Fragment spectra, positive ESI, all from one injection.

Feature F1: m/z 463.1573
top (> 50 %): 463.1572 [precursor]. high (15–50 %): 431.1310 [C20H24NaO9+] 445.1466 [C21H26NaO9+]. mid (4–15 %): 265.0682 [C11H14NaO6+] 413.1198. low (≤ 4 %): 137.0599 221.0780 [C10H14NaO4+] 222.0763 233.0411 [C10H10NaO5+] 247.0559 252.0862 253.0895 266.1030 267.1059 301.0699 333.0654 361.0604 385.0605 387.1440 389.1411 403.0681 427.1347 435.0997.
C21H28NaO10+; most likely C21H28O10 as [M+Na]+. No structure assigned. Confidence 0.98. Eluted at 6.2 min.

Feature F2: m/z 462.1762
top (> 50 %): 266.1022 [C13H16NO5+]. high (15–50 %): 137.0597 252.0865 [C12H14NO5+] 294.0971 [C14H16NO6+] 388.1387 [C20H22NO7+]. mid (4–15 %): 222.0762 [C11H12NO4+] 226.0711 [C10H12NO5+] 236.0919 [C12H14NO4+] 326.1236 [C15H20NO7+]. low (≤ 4 %): 149.0057 284.1124 430.1504 462.1758 [precursor].
C23H28NO9+; most likely C23H27NO9 as [M+H]+. No structure assigned. Confidence 0.97. Eluted at 6.2 min.

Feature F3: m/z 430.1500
top (> 50 %): 252.0864 [C12H14NO5+] 388.1386 [C20H22NO7+] 430.1489 [precursor]. high (15–50 %): 137.0597 236.0916 [C12H14NO4+] 294.0970 [C14H16NO6+]. mid (4–15 %): 250.1073 [C13H16NO4+] 276.0869 [C14H14NO5+]. low (≤ 4 %): 248.0914 356.1122.
Composition C22H24NO8+; not identified further. Confidence 0.97. Eluted at 6.3 min.

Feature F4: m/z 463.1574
top (> 50 %): 463.1573 [precursor]. high (15–50 %): 431.1311 [C20H24NaO9+] 445.1468 [C21H26NaO9+]. mid (4–15 %): 265.0681 [C11H14NaO6+] 413.1203. low (≤ 4 %): 221.0788 [C10H14NaO4+] 233.0421 [C10H10NaO5+] 247.0573 [C11H12NaO5+] 252.0862 266.1014 267.1061 387.1386 389.1397.
C21H28NaO10+; most likely C21H28O10 as [M+Na]+. No structure assigned. Confidence 0.97. Eluted at 6.2 min.

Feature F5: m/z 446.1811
top (> 50 %): 250.1072 [C13H16NO4+]. mid (4–15 %): 87.0446 [C4H7O2+] 137.0595 164.0706 [C9H10NO2+] 266.1023 [C13H16NO5+] 372.1436 [C20H22NO6+]. low (≤ 4 %): 236.0916 446.1785 [precursor].
Ion formula probably C23H28NO8+. Confidence 0.80. Eluted at 6.4 min.

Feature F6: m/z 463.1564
top (> 50 %): 463.1572 [precursor]. high (15–50 %): 431.1312 [C20H24NaO9+] 445.1466 [C21H26NaO9+]. mid (4–15 %): 265.0681 [C11H14NaO6+] 266.1021 267.1056 389.1418 413.1202. low (≤ 4 %): 137.0592 138.0631 211.0277 221.0793 [C10H14NaO4+] 222.0769 223.0791 233.0424 [C10H10NaO5+] 252.0870 253.0886 267.0185 294.0950 295.1006 [C9H20NaO9+] 301.0704 333.0644 343.0472 361.0601 361.1235 385.0597 388.1380 403.0695.
C21H28NaO10+; most likely C21H28O10 as [M+Na]+. No structure assigned. Confidence 0.98. Eluted at 6.3 min.

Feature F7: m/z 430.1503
top (> 50 %): 430.1494 [precursor]. high (15–50 %): 137.0597 236.0917 [C12H14NO4+] 252.0865 [C12H14NO5+] 276.0865 [C14H14NO5+] 294.0970 [C14H16NO6+] 388.1389 [C20H22NO7+]. mid (4–15 %): 248.0917 [C13H14NO4+] 250.1074 [C13H16NO4+] 356.1126 [C19H18NO6+]. low (≤ 4 %): 91.0547 234.1492 262.0711 [C13H12NO5+] 358.1288 370.1279 [C20H20NO6+].
Composition C22H24NO8+; not identified further. Confidence 0.97. Eluted at 6.3 min.

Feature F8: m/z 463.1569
top (> 50 %): 463.1571 [precursor]. high (15–50 %): 431.1313 [C20H24NaO9+] 445.1465 [C21H26NaO9+]. mid (4–15 %): 265.0681 [C11H14NaO6+] 266.1023 267.1057 389.1432 [C17H25O10+] 413.1205. low (≤ 4 %): 137.0599 138.0638 221.0784 [C10H14NaO4+] 222.0765 223.0805 233.0423 [C10H10NaO5+] 239.0905 241.0362 252.0866 253.0901 294.0967 295.1011 301.0706 361.0582 385.0589 387.1411 388.1373 393.1133 403.0692 417.0869 435.0935.
C21H28NaO10+; most likely C21H28O10 as [M+Na]+. No structure assigned. Confidence 0.98. Eluted at 6.3 min.

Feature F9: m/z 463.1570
top (> 50 %): 463.1573 [precursor]. high (15–50 %): 431.1310 [C20H24NaO9+] 445.1469 [C21H26NaO9+]. mid (4–15 %): 265.0680 [C11H14NaO6+] 266.1023 267.1057 389.1429 413.1204. low (≤ 4 %): 137.0598 138.0630 221.0783 [C10H14NaO4+] 222.0756 223.0784 226.0702 227.0750 233.0422 [C10H10NaO5+] 236.0921 237.0944 239.0888 247.0574 252.0867 253.0895 281.0340 294.0965 295.1019 [C11H19O9+] 301.0706 333.0650 343.0493 361.0599 385.0600 387.1407 403.0682 417.0879.
C21H28NaO10+; most likely C21H28O10 as [M+Na]+. No structure assigned. Confidence 0.98. Eluted at 6.2 min.

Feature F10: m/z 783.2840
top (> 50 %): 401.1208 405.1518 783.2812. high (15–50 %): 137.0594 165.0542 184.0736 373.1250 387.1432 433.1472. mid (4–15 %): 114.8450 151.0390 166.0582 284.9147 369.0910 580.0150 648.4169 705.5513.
Unknown. Eluted at 6.2 min.

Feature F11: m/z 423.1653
top (> 50 %): 165.0546 [C9H9O3+]. high (15–50 %): 151.0390 [C8H7O3+] 331.1173 [C18H19O6+]. mid (4–15 %): 199.0966 [C10H15O4+]. low (≤ 4 %): 153.0909 175.0393 181.0857 193.0495.
Composition C21H27O9+; not identified further. Likely class: Prenol lipids. Confidence 0.94. Eluted at 6.2 min.

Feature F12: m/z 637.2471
top (> 50 %): 637.2460 [precursor]. high (15–50 %): 563.1739 [C25H32NaO13+]. mid (4–15 %): 137.0601 457.1812 475.1942 [C23H32NaO9+] 619.2341. low (≤ 4 %): 87.9229 114.9289 297.7061 299.0890 [C15H16NaO5+] 321.0930 339.1084 401.1202 [C19H22NaO8+] 461.1430 [C21H26NaO10+] 493.1327 [C21H26NaO12+] 531.1444.
C29H42NaO14+; most likely C29H42O14 as [M+Na]+. No structure assigned. Likely class: Prenol lipids. Confidence 0.90. Eluted at 6.2 min.

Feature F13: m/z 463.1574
top (> 50 %): 463.1573 [precursor]. high (15–50 %): 431.1312 [C20H24NaO9+] 445.1466 [C21H26NaO9+]. mid (4–15 %): 265.0681 [C11H14NaO6+] 413.1204. low (≤ 4 %): 221.0787 [C10H14NaO4+] 233.0419 [C10H10NaO5+] 239.0876 247.0569 [C11H12NaO5+] 266.1024 267.1050 361.0580 389.1398 403.0711.
C21H28NaO10+; most likely C21H28O10 as [M+Na]+. No structure assigned. Confidence 0.98. Eluted at 6.2 min.

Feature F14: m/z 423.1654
top (> 50 %): 165.0546 [C9H9O3+]. high (15–50 %): 151.0390 [C8H7O3+] 331.1174 [C18H19O6+]. mid (4–15 %): 199.0965 [C10H15O4+]. low (≤ 4 %): 175.0393 181.0856 193.0497.
Composition C21H27O9+; not identified further. Likely class: Prenol lipids. Confidence 0.94. Eluted at 6.2 min.

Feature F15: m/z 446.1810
top (> 50 %): 250.1071 [C13H16NO4+]. mid (4–15 %): 87.0445 [C4H7O2+] 164.0705 [C9H10NO2+] 266.1021 [C13H16NO5+] 372.1439 [C20H22NO6+]. low (≤ 4 %): 137.0596 236.0917 446.1796 [precursor].
Ion formula probably C23H28NO8+. Confidence 0.80. Eluted at 6.4 min.

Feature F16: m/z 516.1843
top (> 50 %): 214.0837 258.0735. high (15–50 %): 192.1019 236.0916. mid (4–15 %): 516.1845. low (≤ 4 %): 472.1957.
Not annotated. Eluted at 6.4 min.

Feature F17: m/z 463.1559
top (> 50 %): 463.1573 [precursor]. high (15–50 %): 445.1465 [C21H26NaO9+]. mid (4–15 %): 252.0864 253.0899 265.0685 [C11H14NaO6+] 266.1018 267.1052 389.1425 413.1200 431.1314 [C20H24NaO9+]. low (≤ 4 %): 137.0597 138.0631 221.0779 [C10H14NaO4+] 222.0764 223.0794 233.0413 [C10H10NaO5+] 237.0607 239.0876 294.0970 295.1008 [C9H20NaO9+] 301.0700 375.1042 385.0596 388.1389 393.1181 [C19H21O9+] 403.0698 418.9698.
C21H28NaO10+; most likely C21H28O10 as [M+Na]+. No structure assigned. Confidence 0.97. Eluted at 6.4 min.

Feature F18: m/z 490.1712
top (> 50 %): 294.0971 [C14H16NO6+]. high (15–50 %): 131.0340 [C5H7O4+] 234.0760 [C12H12NO4+] 416.1338 [C21H22NO8+]. mid (4–15 %): 137.0600 164.0705 [C9H10NO2+]. low (≤ 4 %): 356.1119.
Ion formula probably C24H28NO10+. Confidence 0.50. Eluted at 6.3 min.

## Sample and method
Sample origin: Olea europaea
Acquired on: Orbitrap Fusion
Material: leaf
Setting: botanical garden, adult live plants
Project: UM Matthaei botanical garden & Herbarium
